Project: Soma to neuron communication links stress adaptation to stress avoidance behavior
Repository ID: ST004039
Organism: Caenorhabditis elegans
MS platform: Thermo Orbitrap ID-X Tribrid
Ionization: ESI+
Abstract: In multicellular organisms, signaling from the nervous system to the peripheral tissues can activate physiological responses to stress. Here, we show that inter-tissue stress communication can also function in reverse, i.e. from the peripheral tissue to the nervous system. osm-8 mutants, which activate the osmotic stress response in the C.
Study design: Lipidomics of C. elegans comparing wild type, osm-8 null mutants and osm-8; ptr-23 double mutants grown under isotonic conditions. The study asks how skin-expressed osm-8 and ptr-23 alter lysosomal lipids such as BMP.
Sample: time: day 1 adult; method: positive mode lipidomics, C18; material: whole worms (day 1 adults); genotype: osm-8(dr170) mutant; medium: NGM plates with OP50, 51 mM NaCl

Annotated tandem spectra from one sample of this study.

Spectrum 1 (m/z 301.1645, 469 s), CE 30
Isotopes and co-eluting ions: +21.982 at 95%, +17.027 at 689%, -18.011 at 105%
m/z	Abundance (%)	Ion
97.064	100	C6H9O+
52.030	98
136.040	92
61.983	82
Identity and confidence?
The ion is C15H25O6+. Another ion of the same compound would help confirm this.

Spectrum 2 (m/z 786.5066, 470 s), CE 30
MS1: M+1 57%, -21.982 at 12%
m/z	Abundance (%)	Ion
645.486	100	C43H65O4+
184.073	49	C5H15NO4P+
361.272	40	C23H37O3+
95.085	27	C7H11+
119.086	23	C9H11+
121.101	20	C9H13+
91.054	17	C7H7+
105.070	17	C8H9+
93.070	17	C7H9+
161.133	16	C12H17+
131.085	14	C10H11+
117.070	14	C9H9+
646.492	12
133.101	12	C10H13+
201.164	11	C15H21+
328.263	10	C22H34NO+
107.085	9	C8H11+
173.133	9	C13H17+
What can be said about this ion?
The ion is C45H73NO8P+. Class: Glycerophospholipids.

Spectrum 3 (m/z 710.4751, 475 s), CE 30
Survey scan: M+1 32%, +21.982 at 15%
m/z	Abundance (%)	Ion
569.455	100	C37H61O4+
285.242	64	C17H33O3+
95.086	18	C7H11+
570.461	17
131.086	14	C10H11+
91.054	12	C7H7+
81.070	10	C6H9+
211.208	10
145.102	9
605.508	9
117.070	9	C9H9+
What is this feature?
[M+H]+ of PE 34:5, C39H68NO8P (rule-based lipid annotation).

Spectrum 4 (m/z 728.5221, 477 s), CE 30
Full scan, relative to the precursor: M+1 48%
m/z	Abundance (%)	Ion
184.073	100	C5H15NO4P+
Identity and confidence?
[M+H]+ of PC 32:3, C40H74NO8P.

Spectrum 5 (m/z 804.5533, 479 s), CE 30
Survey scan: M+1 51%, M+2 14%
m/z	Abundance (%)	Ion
184.073	100	C5H15NO4P+
86.096	3
What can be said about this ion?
[M+H]+ of PC 38:7, C46H78NO8P.

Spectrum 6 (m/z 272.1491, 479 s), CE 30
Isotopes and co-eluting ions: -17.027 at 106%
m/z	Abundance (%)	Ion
167.106	100	C10H15O2+
111.044	56	C6H7O2+
209.117	45	C12H17O3+ loss of CH5NO2
105.951	37
Identity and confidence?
The ion is C13H22NO5+.

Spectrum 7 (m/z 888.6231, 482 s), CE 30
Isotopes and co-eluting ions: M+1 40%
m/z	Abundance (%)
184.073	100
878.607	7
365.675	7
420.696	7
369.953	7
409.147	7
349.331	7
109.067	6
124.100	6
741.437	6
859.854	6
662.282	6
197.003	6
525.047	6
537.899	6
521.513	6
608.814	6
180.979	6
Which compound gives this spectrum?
No confident match or formula.

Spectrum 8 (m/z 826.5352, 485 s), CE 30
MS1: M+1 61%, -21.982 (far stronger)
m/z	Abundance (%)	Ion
643.469	100
146.982	48	C2H5NaO4P+
767.462	25	C43H69NaO8P+ loss of C3H9N
184.073	13
826.532	12	C46H78NNaO8P+ precursor
644.472	10
621.485	8
337.272	4
Best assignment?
C46H78NNaO8P+; most likely C46H78NO8P as [M+Na]+. No structure assigned.

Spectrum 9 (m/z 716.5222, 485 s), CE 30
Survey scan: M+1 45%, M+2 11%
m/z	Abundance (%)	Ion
184.073	100	C5H15NO4P+
Annotation?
C39H75NO8P+; most likely C39H74NO8P as [M+H]+. No structure assigned.

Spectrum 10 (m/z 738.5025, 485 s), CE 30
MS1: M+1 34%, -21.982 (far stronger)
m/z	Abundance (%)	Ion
146.982	100	C2H5NaO4P+
555.438	76
679.428	41	C36H65NaO8P+ loss of C3H9N
533.455	30	C34H61O4+
738.504	24	C39H74NNaO8P+ precursor
86.096	20	C5H12N+
184.073	17
175.103	12
264.773	12
559.560	12
722.732	11
Best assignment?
Best ion formula, uncertain: C39H74NNaO8P+.

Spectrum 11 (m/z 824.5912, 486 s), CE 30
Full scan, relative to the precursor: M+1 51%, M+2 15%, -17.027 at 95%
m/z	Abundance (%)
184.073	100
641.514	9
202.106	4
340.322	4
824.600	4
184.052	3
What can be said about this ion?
No confident match or formula.

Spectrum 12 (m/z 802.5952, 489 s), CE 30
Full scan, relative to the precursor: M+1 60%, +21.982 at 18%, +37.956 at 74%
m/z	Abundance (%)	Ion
184.073	100	C5H15NO4P+
86.096	4
What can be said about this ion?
[M+H]+ of PC 36:2;O, C44H84NO9P.

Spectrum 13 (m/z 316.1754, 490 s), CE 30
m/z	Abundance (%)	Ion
88.112	100	C5H14N+
111.044	88	C6H7O2+
123.117	59	C9H15+
109.065	58	C7H9O+
What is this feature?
The ion is C15H26NO6+.

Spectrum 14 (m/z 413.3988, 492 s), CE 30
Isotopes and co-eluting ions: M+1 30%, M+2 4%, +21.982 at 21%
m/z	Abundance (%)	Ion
97.101	100	C7H13+
111.117	55	C8H15+
83.085	53	C6H11+
57.070	53	C4H9+
71.085	46	C5H11+
69.070	41	C5H9+
85.101	28	C6H13+
125.133	28	C9H17+
301.141	19
88.112	15
59.061	11
55.054	11	C4H7+
61.028	10	C2H5O2+
139.148	8	C10H19+
326.786	7
176.225	6
Which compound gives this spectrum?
C26H53O3+; most likely C26H52O3 as [M+H]+. No structure assigned.

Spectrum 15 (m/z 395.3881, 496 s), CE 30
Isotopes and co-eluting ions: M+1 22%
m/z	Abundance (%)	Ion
97.101	100	C7H13+
83.086	57	C6H11+
57.070	44	C4H9+
71.086	39	C5H11+
69.070	37	C5H9+
209.236	36
307.047	32
126.847	30
331.677	29
309.861	28
234.886	27
Which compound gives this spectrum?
The ion is C26H51O2+.

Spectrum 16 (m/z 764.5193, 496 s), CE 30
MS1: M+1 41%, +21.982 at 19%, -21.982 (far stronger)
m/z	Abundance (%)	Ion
146.981	100	C2H5NaO4P+
581.455	79	C38H61O4+
86.096	38	C5H12N+
705.448	28
559.473	27	C36H63O4+
764.525	15	C41H76NNaO8P+ precursor
95.085	12	C7H11+
97.072	12
94.007	10
Best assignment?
C41H76NNaO8P+; most likely C41H76NO8P as [M+Na]+. No structure assigned.

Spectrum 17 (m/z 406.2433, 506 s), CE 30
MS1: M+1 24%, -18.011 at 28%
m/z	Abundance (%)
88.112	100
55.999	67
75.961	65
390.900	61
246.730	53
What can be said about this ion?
No confident match or formula.

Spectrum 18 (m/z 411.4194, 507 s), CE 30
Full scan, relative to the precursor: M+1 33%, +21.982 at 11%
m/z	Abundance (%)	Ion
95.085	100	C7H11+
109.101	75	C8H13+
83.086	69	C6H11+
97.101	56	C7H13+
81.070	38	C6H9+
111.116	32	C8H15+
69.070	28	C5H9+
Annotation?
C27H55O2+; most likely C27H54O2 as [M+H]+. No structure assigned.

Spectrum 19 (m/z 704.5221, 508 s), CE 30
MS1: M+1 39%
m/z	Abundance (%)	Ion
184.073	100	C5H15NO4P+
Best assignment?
C38H75NO8P+; most likely C38H74NO8P as [M+H]+. No structure assigned. Class: Glycerophospholipids.

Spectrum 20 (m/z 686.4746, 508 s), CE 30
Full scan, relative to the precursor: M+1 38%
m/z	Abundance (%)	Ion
545.457	100
285.244	27	C20H31N+•
163.149	17	C12H19+
649.943	17
84.081	17	C5H10N+
419.289	15
328.288	14
352.231	14
328.149	13
Annotation?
Fragments are those of a phosphatidylethanolamine. Mass fits PE 32:3, C37H68NO8P, as [M+H]+. Only the total of carbons and double bonds is known.

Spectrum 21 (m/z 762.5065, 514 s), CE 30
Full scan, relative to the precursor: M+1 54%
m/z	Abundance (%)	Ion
621.487	100	C41H65O4+
337.274	52	C21H37O3+
95.085	19	C7H11+
81.070	18	C6H9+
109.101	11	C8H13+
622.489	11
91.054	11	C7H7+
133.101	11	C10H13+
131.085	10	C10H11+
93.069	10	C7H9+
119.085	10	C9H11+
145.102	9	C11H13+
328.264	8
117.070	8	C9H9+
123.117	8	C9H15+
107.085	7	C8H11+
121.101	7	C9H13+
135.117	6	C10H15+
Which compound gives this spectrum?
Level 3: PE 38:7 | C43H72NO8P | [M+H]+.

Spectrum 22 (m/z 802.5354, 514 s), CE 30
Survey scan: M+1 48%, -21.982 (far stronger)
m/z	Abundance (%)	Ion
619.469	100
146.982	85	C2H5NaO4P+
184.073	56
743.463	29	C41H69NaO8P+ loss of C3H9N
86.096	23	C5H12N+
802.534	19	C44H78NNaO8P+ precursor
597.488	16	C39H65O4+
620.472	7
463.223	5	C25H36O6P+
619.338	4
300.322	3
222.180	3
742.094	3
163.149	3
257.189	3
Identity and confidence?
C44H78NNaO8P+; most likely C44H78NO8P as [M+Na]+. No structure assigned. Class: Glycerophospholipids.

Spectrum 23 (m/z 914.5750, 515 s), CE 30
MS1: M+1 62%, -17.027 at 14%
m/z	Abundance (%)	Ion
637.517	100
353.305	79	C22H41O3+
109.101	13	C8H13+
140.884	12
283.170	11
121.101	11	C9H13+
178.152	11
Annotation?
[M+NH4]+ of PI 39:6, C48H81O13P (rule-based lipid annotation).

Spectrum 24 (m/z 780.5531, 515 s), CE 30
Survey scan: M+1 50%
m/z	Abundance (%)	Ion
184.073	100	C5H15NO4P+
86.096	3
Identity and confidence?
C44H79NO8P+; most likely C44H78NO8P as [M+H]+. No structure assigned. Class: Glycerophospholipids.

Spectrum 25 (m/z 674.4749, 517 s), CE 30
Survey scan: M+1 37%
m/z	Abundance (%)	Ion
533.456	100	C34H61O4+
95.086	8	C7H11+
109.101	6	C8H13+
81.070	6	C6H9+
83.086	6	C6H11+
133.167	5
81.940	5
348.930	5
Annotation?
PE 31:2, C36H68NO8P, [M+H]+; phosphatidylethanolamine by its class-specific fragments. Sum composition; the individual chains are not resolved.

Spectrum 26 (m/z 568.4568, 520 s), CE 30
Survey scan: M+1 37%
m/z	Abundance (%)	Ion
368.352	100	C23H46NO2+
568.457	42	C33H62NO6+ precursor
123.117	26	C9H15+
311.294	16	C20H39O2+
369.355	6
102.091	6	C5H12NO+
394.367	4	C25H48NO2+
328.321	3
Identity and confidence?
Best ion formula, uncertain: C33H62NO6+.

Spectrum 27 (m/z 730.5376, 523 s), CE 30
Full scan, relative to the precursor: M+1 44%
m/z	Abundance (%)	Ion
184.073	100	C5H15NO4P+
Identity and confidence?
The ion is C40H77NO8P+. Class: Glycerophospholipids.

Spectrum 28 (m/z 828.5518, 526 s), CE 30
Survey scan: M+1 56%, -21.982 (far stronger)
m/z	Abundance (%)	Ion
645.485	100
146.982	84	C2H5NaO4P+
769.476	27	C43H71NaO8P+ loss of C3H9N
828.553	19	C46H80NNaO8P+ precursor
184.073	17
623.501	17
646.489	13
645.346	4
624.513	4
95.086	3
Best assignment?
C46H80NNaO8P+; most likely C46H80NO8P as [M+Na]+. No structure assigned. Class: Glycerophospholipids.

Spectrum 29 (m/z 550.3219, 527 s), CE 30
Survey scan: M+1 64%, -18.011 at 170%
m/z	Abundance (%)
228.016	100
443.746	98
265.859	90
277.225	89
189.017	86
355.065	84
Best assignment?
No confident match or formula.
